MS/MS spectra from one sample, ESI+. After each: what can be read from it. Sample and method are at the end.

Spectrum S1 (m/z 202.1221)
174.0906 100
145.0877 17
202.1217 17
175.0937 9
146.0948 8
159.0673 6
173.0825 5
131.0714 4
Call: C13H16NO+; most likely C13H15NO as [M+H]+. No structure assigned. Class: Quinolines and derivatives. (p = 0.92). Eluted at 224 s.
Peak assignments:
m/z 202.1217 C13H16NO+ (precursor)
m/z 174.0906 C11H12NO+ (loss of C2H4)
m/z 146.0948 C10H12N+ (loss of C3H4O)
m/z 145.0877 C10H11N+•
Structure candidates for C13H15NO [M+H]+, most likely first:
6-ethoxy-2,4-dimethylquinoline, CCOc1ccc2nc(C)cc(C)c2c1 (0.53)
other (0.47)

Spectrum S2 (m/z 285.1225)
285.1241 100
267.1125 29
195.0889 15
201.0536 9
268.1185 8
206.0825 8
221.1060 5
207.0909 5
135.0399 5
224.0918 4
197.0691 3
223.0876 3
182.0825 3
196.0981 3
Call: The ion is C16H17N2O3+. (p = 0.99). Eluted at 178 s.
Peak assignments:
m/z 285.1241 C16H17N2O3+ (precursor)
m/z 267.1125 C16H15N2O2+ (loss of H2O)
m/z 224.0918 C14H12N2O+•
m/z 221.1060 C15H13N2+ (loss of CH2O2 + H2O)
m/z 207.0909 C14H11N2+ (loss of C2H6O3)
m/z 206.0825 C14H10N2+•
m/z 201.0536 C12H9O3+ (loss of C4H8N2)
m/z 197.0691 C12H9N2O+ (loss of C4H8O2)
m/z 196.0981 C13H12N2+•
m/z 195.0889 C10H13NO3+•
m/z 182.0825 C12H10N2+•

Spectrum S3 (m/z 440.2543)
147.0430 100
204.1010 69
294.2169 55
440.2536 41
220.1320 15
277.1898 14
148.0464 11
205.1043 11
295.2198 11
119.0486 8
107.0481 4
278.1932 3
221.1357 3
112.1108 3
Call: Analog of Dicoumaroyl Spermidine (O=C(C=Cc1ccc(O)cc1)NCCCCNCCCNC(=O)C=Cc1ccc(O)cc1); mass difference +2.0157, +H2. (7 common, 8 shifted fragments) Formula C25H33N3O4, [M+H]+. Likely change: two more hydrogens (a reduced form). The link is tentative. Eluted at 218 s.
Peak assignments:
m/z 440.2536 C25H34N3O4+ (precursor)
m/z 294.2169 C16H28N3O2+
m/z 277.1898 C16H25N2O2+
m/z 204.1010 C12H14NO2+
m/z 147.0430 C9H7O2+
m/z 119.0486 C8H7O+

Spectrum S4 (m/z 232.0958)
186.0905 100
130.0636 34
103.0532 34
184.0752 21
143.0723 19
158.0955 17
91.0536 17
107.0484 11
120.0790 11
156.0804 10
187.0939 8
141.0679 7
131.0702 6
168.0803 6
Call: C13H14NO3+; most likely C13H13NO3 as [M+H]+. No structure assigned. Class: Carboxylic acids and derivatives. (p = 0.92). Eluted at 216 s.
Peak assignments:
m/z 186.0905 C12H12NO+ (loss of CH2O2)
m/z 184.0752 C12H10NO+ (loss of CH4O2)
m/z 168.0803 C12H10N+ (loss of CH2O2 + H2O)
m/z 158.0955 C11H12N+ (loss of C2H2O3)
m/z 156.0804 C11H10N+ (loss of C2H4O3)
m/z 143.0723 C10H9N+•
m/z 141.0679 C11H9+ (loss of C2H5NO3)
m/z 130.0636 C9H8N+
m/z 120.0790 C8H10N+
m/z 107.0484 C7H7O+
m/z 103.0532 C8H7+
m/z 91.0536 C7H7+
Structure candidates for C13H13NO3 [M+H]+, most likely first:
2-(furan-2-ylamino)-3-phenylpropanoic acid, O=C(O)C(Cc1ccccc1)Nc1ccco1 (0.14)
O=C(O)C(Cc1ccccc1)N1CC=CC1=O (in silico) (0.14)
2-(but-3-ynoylamino)-3-phenylpropanoic acid, C#CCC(=O)NC(Cc1ccccc1)C(=O)O (0.03)
other (0.69)

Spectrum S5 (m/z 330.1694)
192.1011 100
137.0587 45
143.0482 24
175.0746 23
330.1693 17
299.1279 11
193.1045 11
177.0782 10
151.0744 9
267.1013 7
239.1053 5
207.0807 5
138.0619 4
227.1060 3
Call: C19H23NO4, seen as [M+H]+. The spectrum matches Reticuline, COc1ccc(CC2c3cc(O)c(OC)cc3CCN2C)cc1O (MSI level 2). Compound class: Organoheterocyclic compounds > Isoquinolines and derivatives. Eluted at 205 s.
Peak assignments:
m/z 330.1693 C19H24NO4+ (precursor)
m/z 299.1279 C18H19O4+ (loss of CH5N)
m/z 267.1013 C17H15O3+ (loss of C2H9NO)
m/z 239.1053 C16H15O2+ (loss of C3H9NO2)
m/z 227.1060 C15H15O2+
m/z 192.1011 C11H14NO2+ (piece *C1c2cc(O)c(OC)cc2CCN1C)
m/z 175.0746 C11H11O2+
m/z 151.0744 C9H11O2+
m/z 143.0482 C10H7O+
m/z 137.0587 C8H9O2+ (piece *Cc1ccc(OC)c(O)c1)

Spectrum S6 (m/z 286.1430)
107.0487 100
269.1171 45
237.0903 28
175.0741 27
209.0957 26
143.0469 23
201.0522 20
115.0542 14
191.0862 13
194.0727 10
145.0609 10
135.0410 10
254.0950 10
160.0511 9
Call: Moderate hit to Coclaurine, COc1cc2c(cc1O)C(Cc1ccc(O)cc1)NCC2; C17H19NO3 as [M+H]+. The formula is firmer than the structure. Class: Isoquinolines and derivatives. Eluted at 185 s.
Peak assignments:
m/z 269.1171 C17H17O3+ (loss of NH3)
m/z 237.0903 C16H13O2+ (loss of CH7NO)
m/z 209.0957 C15H13O+ (loss of C2H7NO2)
m/z 194.0727 C14H10O+•
m/z 175.0741 C11H11O2+
m/z 115.0542 C9H7+
m/z 107.0487 C7H7O+

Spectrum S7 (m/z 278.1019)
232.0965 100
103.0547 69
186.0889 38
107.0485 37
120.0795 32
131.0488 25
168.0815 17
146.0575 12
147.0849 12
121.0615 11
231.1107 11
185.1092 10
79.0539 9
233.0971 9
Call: The ion is C14H16NO5+. Class: Carboxylic acids and derivatives. (p = 1.00). Eluted at 91 s.
Peak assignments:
m/z 232.0965 C13H14NO3+ (loss of CH2O2)
m/z 186.0889 C12H12NO+ (loss of C2H4O4)
m/z 131.0488 C9H7O+
m/z 120.0795 C8H10N+
m/z 107.0485 C7H7O+
m/z 103.0547 C8H7+
m/z 79.0539 C6H7+

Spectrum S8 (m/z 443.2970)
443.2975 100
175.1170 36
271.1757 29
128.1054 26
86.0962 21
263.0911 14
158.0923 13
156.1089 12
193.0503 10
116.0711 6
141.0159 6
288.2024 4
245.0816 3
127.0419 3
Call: C20H39N6O5+; most likely C20H38N6O5 as [M+H]+. No structure assigned. Class: Polypeptides. (p = 0.94). Eluted at 210 s.
Peak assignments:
m/z 443.2975 C20H39N6O5+ (precursor)
m/z 288.2024 C12H26N5O3+
m/z 271.1757 C12H23N4O3+
m/z 175.1170 C6H15N4O2+
m/z 158.0923 C6H12N3O2+
m/z 128.1054 C7H14NO+
m/z 116.0711 C5H10NO2+
m/z 86.0962 C5H12N+
Structure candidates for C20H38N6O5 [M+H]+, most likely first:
Leupeptin acid, CC(=O)NC(CC(C)C)C(=O)NC(CC(C)C)C(=O)NC(CCCN=C(N)N)C(=O)O (0.19)
CCC(C)C(NC(C)=O)C(=O)NC(CC(C)C)C(=O)NC(CCCN=C(N)N)C(=O)O (in silico) (0.07)
other (0.74)

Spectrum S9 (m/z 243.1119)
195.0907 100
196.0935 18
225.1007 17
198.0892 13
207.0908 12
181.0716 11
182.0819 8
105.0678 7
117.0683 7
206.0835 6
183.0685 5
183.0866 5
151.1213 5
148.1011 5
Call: C14H15N2O2+; most likely C14H14N2O2 as [M+H]+. No structure assigned. (p = 0.94). Eluted at 196 s.
Peak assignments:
m/z 225.1007 C14H13N2O+ (loss of H2O)
m/z 207.0908 C14H11N2+ (loss of 2 H2O)
m/z 198.0892 C13H12NO+ (loss of CH3NO)
m/z 195.0907 C13H11N2+ (loss of CH4O2)
m/z 117.0683 C9H9+
Structure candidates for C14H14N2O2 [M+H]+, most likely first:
Fusarindole C, OCCC(O)c1nccc2c1[nH]c1ccccc12 (0.45)
2-(10-hydroxyphenazin-5-yl)ethanol, OCCN1c2ccccc2N(O)c2ccccc21 (0.13)
Cordysinin E, OCC(O)Cc1nccc2c1[nH]c1ccccc12 (0.05)
other (0.37)

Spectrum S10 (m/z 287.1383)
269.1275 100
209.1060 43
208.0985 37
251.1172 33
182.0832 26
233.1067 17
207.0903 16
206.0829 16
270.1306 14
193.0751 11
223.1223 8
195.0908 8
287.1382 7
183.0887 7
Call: C16H19N2O3+; most likely C16H18N2O3 as [M+H]+. No structure assigned. Class: Harmala alkaloids. (p = 1.00). Eluted at 188 s.
Peak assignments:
m/z 287.1382 C16H19N2O3+ (precursor)
m/z 269.1275 C16H17N2O2+ (loss of H2O)
m/z 251.1172 C16H15N2O+ (loss of 2 H2O)
m/z 233.1067 C16H13N2+ (loss of 3 H2O)
m/z 223.1223 C15H15N2+ (loss of CH2O2 + H2O)
m/z 209.1060 C14H13N2+ (loss of C2H6O3)
m/z 208.0985 C14H12N2+•
m/z 207.0903 C14H11N2+ (loss of C2H8O3)
m/z 206.0829 C14H10N2+•
m/z 195.0908 C13H11N2+ (loss of C3H8O3)
m/z 193.0751 C13H9N2+ (loss of C3H10O3)
m/z 182.0832 C12H10N2+•
Structure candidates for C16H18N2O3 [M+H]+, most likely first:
5-(9H-pyrido[3,4-b]indol-1-yl)pentane-1,2,5-triol, OCC(O)CCC(O)c1nccc2c1[nH]c1ccccc12 (in silico) (0.07)
CC(C(O)CO)C(O)c1nccc2c1[nH]c1ccccc12 (in silico) (0.05)
OCC(O)C(O)CCc1nccc2c1[nH]c1ccccc12 (in silico) (0.03)
other (0.85)

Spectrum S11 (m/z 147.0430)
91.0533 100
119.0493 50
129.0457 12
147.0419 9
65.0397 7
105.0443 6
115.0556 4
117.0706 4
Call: The ion is C9H7O2+. (p = 1.00). Eluted at 189 s.
Peak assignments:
m/z 147.0419 C9H7O2+ (precursor)
m/z 119.0493 C8H7O+ (loss of CO)
m/z 91.0533 C7H7+ (loss of C2O2)

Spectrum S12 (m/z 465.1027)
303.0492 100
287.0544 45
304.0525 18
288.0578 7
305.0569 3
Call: The ion is C21H21O12+. Class: Flavonoids. (p = 1.00). Eluted at 228 s.
Peak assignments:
m/z 303.0492 C15H11O7+
m/z 287.0544 C15H11O6+

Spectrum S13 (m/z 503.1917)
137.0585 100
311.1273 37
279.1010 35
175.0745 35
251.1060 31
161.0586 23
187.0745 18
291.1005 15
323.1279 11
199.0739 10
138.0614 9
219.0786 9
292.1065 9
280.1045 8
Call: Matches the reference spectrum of Dehydrodiconiferyl alcohol 4-O-beta-D-glucopyranoside. Formula C26H32O11, ion [M+H-H2O]+, structure COc1cc(C2Oc3c(OC)cc(C=CCO)cc3C2CO)ccc1OC1OC(CO)C(O)C(O)C1O. Regioisomers cannot be ruled out by MS2. (2-arylbenzofuran flavonoids). Eluted at 226 s.
Peak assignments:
m/z 323.1279 C20H19O4+
m/z 311.1273 C19H19O4+
m/z 291.1005 C19H15O3+
m/z 279.1010 C18H15O3+
m/z 251.1060 C17H15O2+
m/z 219.0786 C16H11O+
m/z 199.0739 C13H11O2+
m/z 187.0745 C12H11O2+
m/z 175.0745 C11H11O2+
m/z 161.0586 C10H9O2+
m/z 137.0585 C8H9O2+

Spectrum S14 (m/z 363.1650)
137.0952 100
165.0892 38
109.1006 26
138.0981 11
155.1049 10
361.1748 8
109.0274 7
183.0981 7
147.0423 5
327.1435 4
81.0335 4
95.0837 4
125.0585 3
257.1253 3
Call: The ion is C16H27O9+. (p = 0.98). Eluted at 206 s.
Peak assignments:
m/z 327.1435 C16H23O7+ (loss of 2 H2O)
m/z 165.0892 C10H13O2+
m/z 155.1049 C9H15O2+
m/z 147.0423 C9H7O2+
m/z 137.0952 C9H13O+
m/z 109.1006 C8H13+
m/z 109.0274 C6H5O2+
m/z 81.0335 C5H5O+

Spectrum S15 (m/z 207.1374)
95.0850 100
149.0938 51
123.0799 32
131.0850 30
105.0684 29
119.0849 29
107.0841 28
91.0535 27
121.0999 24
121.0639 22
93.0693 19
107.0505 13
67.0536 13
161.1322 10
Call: The ion is C13H19O2+. (p = 1.00). Eluted at 190 s.
Peak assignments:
m/z 161.1322 C12H17+ (loss of CH2O2)
m/z 131.0850 C10H11+ (loss of C3H8O2)
m/z 123.0799 C8H11O+ (loss of C5H8O)
m/z 121.0999 C9H13+ (loss of C4H6O2)
m/z 121.0639 C8H9O+ (loss of C5H10O)
m/z 119.0849 C9H11+ (loss of C4H8O2)
m/z 107.0841 C8H11+
m/z 105.0684 C8H9+
m/z 95.0850 C7H11+
m/z 93.0693 C7H9+
m/z 91.0535 C7H7+
m/z 67.0536 C5H7+

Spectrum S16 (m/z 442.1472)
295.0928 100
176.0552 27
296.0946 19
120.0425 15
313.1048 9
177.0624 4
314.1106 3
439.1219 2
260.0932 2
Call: Neutral formula C19H19N7O6 ([M+H]+); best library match folic acid, SMILES Nc1nc(=O)c2nc(CNc3ccc(C(=O)NC(CCC(=O)O)C(=O)O)cc3)cnc2[nH]1. Belongs to Carboxylic acids and derivatives. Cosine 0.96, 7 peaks. Eluted at 169 s.

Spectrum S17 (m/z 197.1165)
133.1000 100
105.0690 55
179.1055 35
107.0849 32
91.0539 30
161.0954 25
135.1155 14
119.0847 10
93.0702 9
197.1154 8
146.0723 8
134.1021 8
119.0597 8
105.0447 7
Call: Loliolide, C11H16O3, [M+H]+, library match (level 2). SMILES CC1(C)CC(O)CC2(C)OC(=O)C=C12. Belongs to Organoheterocyclic compounds / Benzofurans. Eluted at 223 s.
Peak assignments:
m/z 197.1154 C11H17O3+ (precursor)
m/z 179.1055 C11H15O2+ (loss of H2O)
m/z 161.0954 C11H13O+ (loss of 2 H2O)
m/z 135.1155 C10H15+ (loss of CH2O3)
m/z 133.1000 C10H13+ (loss of CH2O2 + H2O)
m/z 119.0847 C9H11+ (loss of C2H6O3)
m/z 107.0849 C8H11+ (loss of C3H6O3)
m/z 105.0690 C8H9+ (loss of C3H8O3)
m/z 93.0702 C7H9+
m/z 91.0539 C7H7+

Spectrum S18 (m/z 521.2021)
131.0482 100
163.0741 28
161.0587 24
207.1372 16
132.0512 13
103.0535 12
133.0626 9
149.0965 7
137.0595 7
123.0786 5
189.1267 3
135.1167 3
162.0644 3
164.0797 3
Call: The ion is C26H33O11+. (p = 1.00). Eluted at 197 s.
Peak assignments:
m/z 207.1372 C13H19O2+
m/z 163.0741 C10H11O2+
m/z 161.0587 C10H9O2+
m/z 137.0595 C8H9O2+
m/z 131.0482 C9H7O+
m/z 123.0786 C8H11O+
m/z 103.0535 C8H7+

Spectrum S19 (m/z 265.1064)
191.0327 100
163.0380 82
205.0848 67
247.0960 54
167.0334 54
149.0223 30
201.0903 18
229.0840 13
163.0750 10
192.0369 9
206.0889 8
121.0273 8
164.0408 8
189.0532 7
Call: The ion is C14H17O5+. Class: Benzopyrans. (p = 1.00). Eluted at 219 s.
Peak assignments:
m/z 247.0960 C14H15O4+ (loss of H2O)
m/z 229.0840 C14H13O3+ (loss of 2 H2O)
m/z 205.0848 C12H13O3+ (loss of C2H4O2)
m/z 201.0903 C13H13O2+ (loss of CH2O2 + H2O)
m/z 191.0327 C10H7O4+ (loss of C4H10O)
m/z 189.0532 C11H9O3+ (loss of C3H8O2)
m/z 167.0334 C8H7O4+ (loss of C6H10O)
m/z 163.0750 C10H11O2+
m/z 163.0380 C9H7O3+
m/z 149.0223 C8H5O3+
m/z 121.0273 C7H5O2+

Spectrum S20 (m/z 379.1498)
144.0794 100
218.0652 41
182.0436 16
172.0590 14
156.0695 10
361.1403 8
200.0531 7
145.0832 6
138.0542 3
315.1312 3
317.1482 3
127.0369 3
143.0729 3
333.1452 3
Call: C18H23N2O7+; most likely C18H22N2O7 as [M+H]+. No structure assigned. (p = 0.91). Eluted at 113 s.
Peak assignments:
m/z 218.0652 C8H12NO6+
m/z 200.0531 C8H10NO5+
m/z 182.0436 C8H8NO4+
m/z 172.0590 C7H10NO4+
m/z 144.0794 C10H10N+

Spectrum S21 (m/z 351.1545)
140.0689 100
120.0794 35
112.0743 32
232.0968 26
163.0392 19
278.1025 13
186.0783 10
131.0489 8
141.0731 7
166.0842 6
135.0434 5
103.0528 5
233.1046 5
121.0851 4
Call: C17H23N2O6+; most likely C17H22N2O6 as [M+H]+. No structure assigned. Class: Carboxylic acids and derivatives. (p = 0.93). Eluted at 148 s.
Peak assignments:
m/z 233.1046 C16H13N2+
m/z 232.0968 C13H14NO3+
m/z 166.0842 C9H12NO2+
m/z 163.0392 C9H7O3+
m/z 140.0689 C7H10NO2+
m/z 135.0434 C8H7O2+
m/z 131.0489 C9H7O+
m/z 120.0794 C8H10N+
m/z 112.0743 C6H10NO+
m/z 103.0528 C8H7+

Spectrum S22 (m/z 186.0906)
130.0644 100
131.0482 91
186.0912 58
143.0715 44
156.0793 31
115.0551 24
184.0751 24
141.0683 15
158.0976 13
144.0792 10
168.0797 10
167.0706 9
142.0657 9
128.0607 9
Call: The ion is C12H12NO+. (p = 1.00). Eluted at 216 s.
Peak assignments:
m/z 186.0912 C12H12NO+ (precursor)
m/z 168.0797 C12H10N+ (loss of H2O)
m/z 156.0793 C11H10N+ (loss of CH2O)
m/z 144.0792 C10H10N+ (loss of C2H2O)
m/z 143.0715 C10H9N+•
m/z 141.0683 C11H9+ (loss of CH3NO)
m/z 131.0482 C9H7O+ (loss of C3H5N)
m/z 130.0644 C9H8N+ (loss of C3H4O)

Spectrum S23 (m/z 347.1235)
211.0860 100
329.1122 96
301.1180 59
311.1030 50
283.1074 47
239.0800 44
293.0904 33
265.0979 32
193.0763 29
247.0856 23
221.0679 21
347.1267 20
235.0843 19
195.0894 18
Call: C17H19N2O6+; most likely C17H18N2O6 as [M+H]+. No structure assigned. (p = 0.99). Eluted at 164 s.
Peak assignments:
m/z 329.1122 C17H17N2O5+ (loss of H2O)
m/z 311.1030 C17H15N2O4+ (loss of 2 H2O)
m/z 301.1180 C16H17N2O4+ (loss of CH2O2)
m/z 293.0904 C17H13N2O3+ (loss of 3 H2O)
m/z 283.1074 C16H15N2O3+ (loss of CH2O2 + H2O)
m/z 247.0856 C16H11N2O+
m/z 239.0800 C14H11N2O2+
m/z 235.0843 C15H11N2O+
m/z 221.0679 C14H9N2O+
m/z 211.0860 C13H11N2O+
m/z 195.0894 C13H11N2+
m/z 193.0763 C13H9N2+
Structure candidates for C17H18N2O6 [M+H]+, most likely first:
O=C(O)c1cc2c([nH]c3ccccc32)c(C(O)CC(O)C(O)CO)n1 (in silico) (0.14)
other (0.86)

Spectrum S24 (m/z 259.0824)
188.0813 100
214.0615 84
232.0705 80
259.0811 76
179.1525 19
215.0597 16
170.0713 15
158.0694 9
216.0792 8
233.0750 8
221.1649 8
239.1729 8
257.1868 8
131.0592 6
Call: C12H11N4O3+; most likely C12H10N4O3 as [M+H]+. No structure assigned. Class: Pteridines and derivatives. (p = 0.95). Eluted at 184 s.
Peak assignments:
m/z 259.0811 C12H11N4O3+ (precursor)
m/z 232.0705 C11H10N3O3+ (loss of HCN)
m/z 214.0615 C11H8N3O2+ (loss of CH3NO)
m/z 188.0813 C10H10N3O+ (loss of C2HNO2)
m/z 170.0713 C10H8N3+ (loss of C2H3NO3)
m/z 158.0694 C9H8N3+
m/z 131.0592 C8H7N2+
Structure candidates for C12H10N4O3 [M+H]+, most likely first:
11-hydroxylumichrome, Cc1cc2nc3[nH]c(=O)[nH]c(=O)c3nc2cc1CO (0.30)
8-(hydroxymethyl)-7-methyl-1H-benzo[g]pteridine-2,4-dione, Cc1cc2nc3c(=O)[nH]c(=O)nc-3[nH]c2cc1CO (in silico) (0.06)
other (0.64)

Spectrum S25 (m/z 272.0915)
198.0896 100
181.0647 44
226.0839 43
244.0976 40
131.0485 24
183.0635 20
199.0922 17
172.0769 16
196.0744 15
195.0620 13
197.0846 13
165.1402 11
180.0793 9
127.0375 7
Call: C15H14NO4+; most likely C15H13NO4 as [M+H]+. No structure assigned. (p = 0.90). Eluted at 199 s.
Peak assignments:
m/z 226.0839 C14H12NO2+ (loss of CH2O2)
m/z 198.0896 C13H12NO+ (loss of C2H2O3)
m/z 196.0744 C13H10NO+ (loss of C2H4O3)
m/z 183.0635 C9H11O4+ (loss of C6H3N)
m/z 181.0647 C13H9O+ (loss of C2H5NO3)
m/z 180.0793 C13H10N+ (loss of C2H4O4)
m/z 131.0485 C9H7O+
m/z 127.0375 C6H7O3+

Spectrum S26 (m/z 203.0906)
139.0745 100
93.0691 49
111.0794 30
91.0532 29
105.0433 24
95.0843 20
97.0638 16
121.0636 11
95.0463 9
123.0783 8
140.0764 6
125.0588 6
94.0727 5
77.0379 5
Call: Tentative composition C9H15O5+. (p = 0.76). Eluted at 107 s.
Peak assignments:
m/z 139.0745 C8H11O2+ (loss of CH2O2 + H2O)
m/z 125.0588 C7H9O2+ (loss of C2H6O3)
m/z 121.0636 C8H9O+ (loss of CH6O4)
m/z 111.0794 C7H11O+ (loss of C2H4O4)
m/z 97.0638 C6H9O+
m/z 95.0843 C7H11+
m/z 93.0691 C7H9+
m/z 91.0532 C7H7+
m/z 77.0379 C6H5+

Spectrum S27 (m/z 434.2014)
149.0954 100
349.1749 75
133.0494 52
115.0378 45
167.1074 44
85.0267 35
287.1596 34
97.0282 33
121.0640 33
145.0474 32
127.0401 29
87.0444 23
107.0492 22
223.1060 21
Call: The ion is C19H32NO10+. (p = 0.98). Eluted at 207 s.
Peak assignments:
m/z 149.0954 C10H13O+
m/z 145.0474 C6H9O4+
m/z 133.0494 C5H9O4+
m/z 121.0640 C8H9O+
m/z 115.0378 C5H7O3+
m/z 107.0492 C7H7O+
m/z 97.0282 C5H5O2+
m/z 87.0444 C4H7O2+
m/z 85.0267 C4H5O2+

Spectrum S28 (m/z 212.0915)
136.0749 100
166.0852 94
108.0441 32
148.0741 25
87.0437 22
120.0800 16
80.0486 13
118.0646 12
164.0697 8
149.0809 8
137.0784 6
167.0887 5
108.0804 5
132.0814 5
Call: C10H14NO4+; most likely C10H13NO4 as [M+H]+. No structure assigned. (p = 0.96). Eluted at 149 s.
Peak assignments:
m/z 166.0852 C9H12NO2+ (loss of CH2O2)
m/z 164.0697 C9H10NO2+ (loss of CH4O2)
m/z 148.0741 C9H10NO+ (loss of CH2O2 + H2O)
m/z 136.0749 C8H10NO+ (loss of C2H4O3)
m/z 120.0800 C8H10N+ (loss of C2H4O4)
m/z 118.0646 C8H8N+ (loss of C2H6O4)
m/z 108.0804 C7H10N+
m/z 108.0441 C6H6NO+
m/z 87.0437 C4H7O2+
m/z 80.0486 C5H6N+
Structure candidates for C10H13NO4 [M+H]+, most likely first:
4-[2-formyl-5-(hydroxymethyl)pyrrol-1-yl]butanoic acid, O=Cc1ccc(CO)n1CCCC(=O)O (0.33)
2-[2-formyl-5-(hydroxymethyl)pyrrol-1-yl]butanoic acid, CCC(C(=O)O)n1c(C=O)ccc1CO (0.04)
other (0.63)

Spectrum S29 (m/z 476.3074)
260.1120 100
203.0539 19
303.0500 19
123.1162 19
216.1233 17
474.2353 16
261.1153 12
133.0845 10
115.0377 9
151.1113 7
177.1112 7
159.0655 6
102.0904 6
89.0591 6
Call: The ion is C20H46NO11+. Class: Organooxygen compounds. (p = 0.93). Eluted at 217 s.
Peak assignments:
m/z 260.1120 C11H18NO6+
m/z 216.1233 C10H18NO4+
m/z 203.0539 C8H11O6+
m/z 177.1112 C8H17O4+
m/z 159.0655 C7H11O4+
m/z 151.1113 C10H15O+
m/z 133.0845 C6H13O3+
m/z 123.1162 C9H15+
m/z 115.0377 C5H7O3+
m/z 89.0591 C4H9O2+

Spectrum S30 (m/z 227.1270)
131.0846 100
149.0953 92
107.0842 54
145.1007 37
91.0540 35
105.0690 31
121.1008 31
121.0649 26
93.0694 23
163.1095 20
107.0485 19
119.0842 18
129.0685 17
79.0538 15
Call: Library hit: 12-hydroxyjasmonic acid; C12H18O4; [M+H]+; O=C(O)CC1CCC(=O)C1CC=CCCO. Belongs to Lipids and lipid-like molecules / Fatty Acyls. Eluted at 189 s.
Peak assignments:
m/z 163.1095 C11H15O+ (loss of CH2O2 + H2O)
m/z 149.0953 C10H13O+ (loss of C2H6O3)
m/z 145.1007 C11H13+ (loss of CH6O4)
m/z 131.0846 C10H11+ (loss of C2H8O4)
m/z 129.0685 C10H9+ (loss of C2H10O4)
m/z 121.1008 C9H13+
m/z 121.0649 C8H9O+
m/z 119.0842 C9H11+
m/z 107.0842 C8H11+
m/z 107.0485 C7H7O+
m/z 105.0690 C8H9+
m/z 93.0694 C7H9+
m/z 91.0540 C7H7+
m/z 79.0538 C6H7+

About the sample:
Source given for the study: food metagenome
Acquired on: maXis
Preparation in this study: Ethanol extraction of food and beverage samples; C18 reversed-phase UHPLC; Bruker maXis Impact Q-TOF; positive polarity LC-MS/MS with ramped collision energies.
Material: food and beverage
Extract: ethanol
Method: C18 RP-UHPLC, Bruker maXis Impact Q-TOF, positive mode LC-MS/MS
Dataset: Global Foodomics dataset 3500
Keywords: food
MassIVE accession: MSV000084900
